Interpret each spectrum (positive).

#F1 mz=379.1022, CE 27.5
tall [>33%]: 379.102 [precursor], 289.107 [C16H17O5+], 275.092 [C15H15O5+], 257.081 [C15H13O4+], 233.081 [C13H13O4+], 231.065 [C13H11O4+], 229.086 [C14H13O3+], 205.086 [C12H13O3+], 203.070 [C12H11O3+], 197.060 [C13H9O2+], 175.076 [C11H11O2+], 169.065 [C12H9O+], 161.060 [C10H9O2+], 151.039 [C8H7O3+], 143.049 [C10H7O+], 141.070 [C11H9+], 131.049 [C9H7O+], 91.055 [C7H7+], 68.998 [C3HO2+] | medium [8-33%]: 293.101 [C15H17O6+], 215.071 [C13H11O3+], 187.075 [C12H11O2+], 171.044 [C11H7O2+], 146.037 [C9H6O2+•], 145.065 [C10H9O+], 137.060 [C8H9O2+], 117.070 [C9H9+], 115.055 [C9H7+]
Result: Ion C18H19O9+, likely [M+H]+ of C18H18O9; structure open. Estimated probability 0.80.

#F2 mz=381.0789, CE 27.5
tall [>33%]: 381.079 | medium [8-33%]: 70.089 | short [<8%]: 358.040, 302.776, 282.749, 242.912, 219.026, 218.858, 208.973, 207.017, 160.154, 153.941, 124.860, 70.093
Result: No confident match or formula.

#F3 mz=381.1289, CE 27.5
tall [>33%]: 331.092 [C16H15N2O6+], 313.082 [C16H13N2O5+], 285.087 [C15H13N2O4+], 267.076 [C15H11N2O3+] | medium [8-33%]: 381.129 [precursor], 363.117, 339.118 [C15H19N2O7+], 321.108 [C15H17N2O6+], 303.098 [C15H15N2O5+], 295.071 [C16H11N2O4+], 289.082 [C14H13N2O5+], 261.086 [C13H13N2O4+], 257.092 [C14H13N2O3+], 243.077 [C13H11N2O3+], 239.081 [C14H11N2O2+], 215.082 [C12H11N2O2+], 211.087 [C13H11N2O+] | short [<8%]: 349.103 [C16H17N2O7+], 307.092, 271.072 [C14H11N2O4+], 245.092 [C13H13N2O3+], 233.092 [C12H13N2O3+], 229.097 [C13H13N2O2+], 225.065, 224.058, 201.066 [C11H9N2O2+], 174.055, 70.066
Result: Ion C17H21N2O8+, likely [M+H]+ of C17H20N2O8; structure open. Estimated probability 0.87.

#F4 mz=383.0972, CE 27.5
tall [>33%]: 279.086 [C14H15O6+], 261.076 [C14H13O5+] | medium [8-33%]: 247.060 [C13H11O5+], 237.076 [C12H13O5+], 235.060 [C12H11O5+], 233.081 [C13H13O4+], 222.053, 219.066 [C12H11O4+], 209.081 [C11H13O4+], 207.065 [C11H11O4+], 205.050 [C11H9O4+], 201.055 [C12H9O3+], 193.050 [C10H9O4+], 177.055 [C10H9O3+], 173.060 [C11H9O2+], 169.049 [C8H9O4+], 147.044 [C9H7O2+], 145.065 [C10H9O+], 131.049 [C9H7O+], 129.018 [C5H5O4+], 121.065 [C8H9O+], 119.049 [C8H7O+], 91.055 [C7H7+], 68.998 [C3HO2+] | short [<8%]: 192.042, 154.026, 111.044 [C6H7O2+], 61.029 [C2H5O2+]
Result: Ion formula C17H19O10+; adduct and structure open. Estimated probability 0.98.

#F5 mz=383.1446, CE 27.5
tall [>33%]: 221.092 [C11H13N2O3+], 217.097 [C12H13N2O2+], 203.081 [C11H11N2O2+], 175.087 [C10H11N2O+], 158.060 [C10H8NO+], 157.076 [C10H9N2+], 130.065 [C9H8N+] | medium [8-33%]: 383.145 [precursor], 365.134 [C17H21N2O7+], 348.108 [C17H18NO7+], 347.122, 263.103 [C13H15N2O4+], 245.092 [C13H13N2O3+], 227.082, 200.071 [C12H10NO2+], 199.087 [C12H11N2O+], 185.071 [C11H9N2O+], 183.092 [C12H11N2+], 172.076 [C11H10NO+], 171.092 [C11H11N2+], 146.060 [C9H8NO+], 145.076 [C9H9N2+], 144.081 [C10H10N+], 132.045 [C8H6NO+], 97.029 [C5H5O2+], 85.029 [C4H5O2+] | short [<8%]: 118.065 [C8H8N+], 81.034 [C5H5O+]
Result: Ion C17H23N2O8+, likely [M+H]+ of C17H22N2O8; structure open. Estimated probability 0.93.

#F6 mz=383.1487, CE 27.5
tall [>33%]: 383.148 [precursor], 351.122 [C21H19O5+] | medium [8-33%]: 368.125 [C21H20O6+•], 353.101 [C20H17O6+], 352.130 [C21H20O5+•], 337.106 [C20H17O5+], 336.099 [C20H16O5+•], 323.127 [C20H19O4+], 321.075 [C19H13O5+], 319.096 [C20H15O4+], 308.103, 307.096 [C19H15O4+], 293.081 [C18H13O4+], 292.073 [C18H12O4+•], 291.101 [C19H15O3+], 290.093 [C19H14O3+•], 277.085 [C18H13O3+], 276.078 [C18H12O3+•], 275.070, 265.086 [C17H13O3+], 263.106 [C18H15O2+], 248.083 [C17H12O2+•], 247.075 [C17H11O2+], 233.096 [C17H13O+], 231.081 [C17H11O+], 229.086 [C14H13O3+], 219.080 [C16H11O+], 81.071 [C6H9+]
Result: Ion formula C22H23O6+; adduct and structure open. Estimated probability 1.00.

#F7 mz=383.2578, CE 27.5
tall [>33%]: 383.258 [precursor], 221.154 [C14H21O2+], 165.091 [C10H13O2+], 157.101 [C12H13+], 151.075 [C9H11O2+], 145.101 [C11H13+], 133.101 [C10H13+], 123.081 [C8H11O+], 121.101 [C9H13+], 119.086 [C9H11+], 107.086 [C8H11+], 105.070 [C8H9+], 95.086 [C7H11+], 95.050 [C6H7O+], 93.070 [C7H9+], 91.055 [C7H7+], 81.071 [C6H9+] | medium [8-33%]: 203.143 [C14H19O+], 185.133 [C14H17+], 175.112 [C12H15O+], 149.096 [C10H13O+], 147.080 [C10H11O+], 143.086 [C11H11+], 142.078 [C11H10+•], 131.086 [C10H11+], 109.065 [C7H9O+], 79.055 [C6H7+], 67.055 [C5H7+]
Result: Ion formula C25H35O3+; adduct and structure open. Likely class: Prenol lipids. Estimated probability 1.00.

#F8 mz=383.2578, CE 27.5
tall [>33%]: 383.258 [precursor], 221.154, 203.144 [C14H19O+], 165.091, 157.101 [C12H13+], 151.075 [C9H11O2+], 145.101 [C11H13+], 131.086 [C10H11+], 123.081 [C8H11O+], 121.101 [C9H13+], 119.086 [C9H11+], 107.086 [C8H11+], 105.070 [C8H9+], 95.086 [C7H11+], 95.050, 93.070 [C7H9+], 91.055 [C7H7+], 81.071 [C6H9+], 79.055 [C6H7+] | medium [8-33%]: 149.096 [C10H13O+], 147.081 [C10H11O+], 143.086 [C11H11+], 142.078 [C11H10+•], 135.080 [C9H11O+], 133.101 [C10H13+], 109.102 [C8H13+], 109.065, 67.055
Result: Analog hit: terpestacin | CC1=CCC2(C)C(=O)C(O)=C(C(C)CO)C2CC=C(C)C(O)CCC(C)=CCC1 | [M+H-H2O]+ | delta -2.0157 | -H2. 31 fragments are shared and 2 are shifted. Ion formula C25H35O3+. The link is tentative.

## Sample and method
Species named by the depositors: Sesbania cannabina
Mass spectrometer: Q Exactive
Data set: Reference metabolome of Sesbania cannabina, several tissues, redundant spectra removed
